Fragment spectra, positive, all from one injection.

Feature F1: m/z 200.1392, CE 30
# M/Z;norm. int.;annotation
183.113;10000;C9H15N2O2+ (loss of NH3)
200.139;5679;C9H18N3O2+ (precursor)
184.116;1031;
155.118;986;C8H15N2O+ (loss of CH3NO)
99.056;958;C4H7N2O+
127.050;932;C5H7N2O2+ (loss of C4H11N)
84.081;767;C5H10N+
198.185;490;
123.081;371;
129.102;315;
72.082;221;
Call: Composition C9H18N3O2+; not identified further. It comes off at 803 s.
Chance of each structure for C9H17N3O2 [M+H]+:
3-(4-aminobutyl)-6-methylpiperazine-2,5-dione, CC1NC(=O)C(CCCCN)NC1=O: 42%
not listed: 58%

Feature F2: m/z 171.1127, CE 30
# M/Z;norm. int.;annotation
171.113;10000;C8H15N2O2+ (precursor)
109.065;1934;C7H9O+ (loss of CH6N2O)
125.107;1354;C7H13N2+ (loss of CH2O2)
72.081;955;C4H10N+ (loss of C4H5NO2)
169.097;754;
89.071;746;C3H9N2O+ (loss of C5H6O)
125.096;605;
126.091;542;C7H12NO+ (loss of CH3NO)
111.081;539;C7H11O+ (loss of CH4N2O)
123.081;518;
81.070;507;C6H9+ (loss of C2H6N2O2)
101.090;470;
154.086;454;C8H12NO2+ (loss of NH3)
152.071;432;
111.044;429;C6H7O2+ (loss of C2H8N2)
142.086;367;C7H12NO2+ (loss of CH3N)
114.091;353;C6H12NO+ (loss of C2H3NO)
72.045;348;C3H6NO+ (loss of C5H9NO)
Call: Likely formula C8H14N2O2 ([M+H]+, ion C8H15N2O2+). It comes off at 806 s.
Chance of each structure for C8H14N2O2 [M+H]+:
2-methyl-5-propan-2-yl-2,5-dihydropyrazine-3,6-diol, CC1N=C(O)C(C(C)C)N=C1O: 16%
1,5-diazecane-2,6-dione, O=C1CCCCNC(=O)CCN1: 3%
not listed: 81%

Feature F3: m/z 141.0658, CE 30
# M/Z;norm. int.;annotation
123.055;10000;C6H7N2O+ (loss of H2O)
141.066;3438;C6H9N2O2+ (precursor)
139.123;3088;
95.050;2581;
53.039;2056;C4H5+ (loss of C2H4N2O2)
139.094;1823;
139.087;1588;
105.045;1516;C6H5N2+ (loss of 2 H2O)
81.045;1381;C4H5N2+ (loss of C2H4O2)
139.076;1289;
72.081;1260;
70.066;1116;C4H8N+ (loss of C2HNO2)
100.076;1060;
95.061;862;C5H7N2+ (loss of CH2O2)
98.097;848;
125.107;739;
84.081;729;
58.066;720;C3H8N+ (loss of C3HNO2)
Call: Likely formula C6H8N2O2 ([M+H]+, ion C6H9N2O2+). It comes off at 806 s.
Chance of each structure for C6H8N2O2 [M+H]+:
imidazole propionate, O=C(O)CCc1c[nH]cn1: 19%
not listed: 81%

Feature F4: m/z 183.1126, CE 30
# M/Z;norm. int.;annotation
183.113;10000;C9H15N2O2+ (precursor)
113.108;4421;C6H13N2+ (loss of C3H2O2)
136.106;3523;
136.076;3506;C8H10NO+ (loss of CH5NO)
72.081;3215;C4H10N+
139.123;3154;C8H15N2+ (loss of CO2)
165.055;2722;
123.081;2415;C8H11O+ (loss of CH4N2O)
89.098;2354;
99.056;1896;C4H7N2O+ (loss of C5H8O)
181.097;1429;
155.118;1262;C8H15N2O+ (loss of CO)
123.044;1161;C7H7O2+ (loss of C2H8N2)
74.097;1126;C4H12N+
127.050;929;C5H7N2O2+ (loss of C4H8)
84.081;831;C5H10N+ (loss of C4H5NO2)
137.096;820;
135.103;721;
Call: Composition C9H15N2O2+; not identified further. It comes off at 807 s.

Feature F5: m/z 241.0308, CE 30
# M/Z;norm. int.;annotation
151.983;10000;C3H6NO2S2+ (loss of C3H7NO2)
120.012;6558;C3H6NO2S+
122.027;4153;C3H8NO2S+
193.134;2310;
74.024;1786;C2H4NO2+
239.139;1594;
241.031;1588;C6H13N2O4S2+ (precursor)
171.113;1349;
224.139;1281;
84.081;1088;
207.113;1013;
195.025;873;C5H11N2O2S2+ (loss of CH2O2)
153.999;662;C3H8NO2S2+ (loss of C3H5NO2)
221.128;500;
225.124;500;
194.137;466;
177.999;442;C5H8NO2S2+ (loss of CH5NO2)
56.050;424;
Call: C6H12N2O4S2, [M+H]+: Cystine or an isomer (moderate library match). C(N)(CSSCC(N)C(=O)O)C(=O)O. It comes off at 810 s.

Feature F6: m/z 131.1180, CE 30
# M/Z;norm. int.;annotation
114.092;10000;C6H12NO+ (loss of NH3)
86.097;6646;C5H12N+ (loss of CH3NO)
72.082;5820;C4H10N+ (loss of C2H5NO)
116.098;4446;
115.095;2864;
131.118;2373;C6H15N2O+ (precursor)
72.045;1594;C3H6NO+ (loss of C3H9N)
84.045;1230;
129.102;925;
74.052;622;
86.006;502;
84.081;449;C5H10N+ (loss of CH5NO)
73.049;322;
Call: [M+H]+ of C6H14N2O. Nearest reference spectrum N-acetylputrescine, CC(=O)NCCCCN; the fit is partial, so an isomer is as likely. It comes off at 810 s.

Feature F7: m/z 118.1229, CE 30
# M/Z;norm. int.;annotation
72.082;10000;C4H10N+ (loss of C2H6O)
101.060;9097;
55.055;3660;C4H7+ (loss of C2H9NO)
100.076;3586;
56.050;2678;C3H6N+ (loss of C3H10O)
116.098;1917;
83.050;1732;
118.123;1504;C6H16NO+ (precursor)
59.050;765;C3H7O+ (loss of C3H9N)
74.052;657;
102.063;544;
73.085;480;
100.112;471;C6H14N+ (loss of H2O)
70.066;458;C4H8N+ (loss of C2H8O)
102.083;443;
82.066;290;
116.071;207;
Call: Likely formula C6H15NO ([M+H]+, ion C6H16NO+). Likely class: Organonitrogen compounds. It comes off at 811 s.
Chance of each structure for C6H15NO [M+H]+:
N,N-Diethylethanolamine, CCN(CC)CCO: 30%
not listed: 70%

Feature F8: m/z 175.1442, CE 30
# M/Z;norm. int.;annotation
130.086;10000;C6H12NO2+ (loss of C2H7N)
175.144;9961;C8H19N2O2+ (precursor)
84.081;6094;C5H10N+ (loss of C3H9NO2)
130.123;1606;C7H16NO+ (loss of CH3NO)
131.090;751;
158.119;421;C8H16NO2+ (loss of NH3)
116.098;380;
158.082;361;
85.085;346;
146.060;254;
160.097;229;
Call: Likely formula C8H18N2O2 ([M+H]+, ion C8H19N2O2+). It comes off at 812 s.

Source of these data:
Species: Mus musculus gut microbiota
Instrument: Thermo Q Exactive Orbitrap
Time: 24 h
Material: culture medium of fecal microbiota
Dose: 4 g/L
Method: HILIC positive mode
Treatment: 13C-inulin
Sample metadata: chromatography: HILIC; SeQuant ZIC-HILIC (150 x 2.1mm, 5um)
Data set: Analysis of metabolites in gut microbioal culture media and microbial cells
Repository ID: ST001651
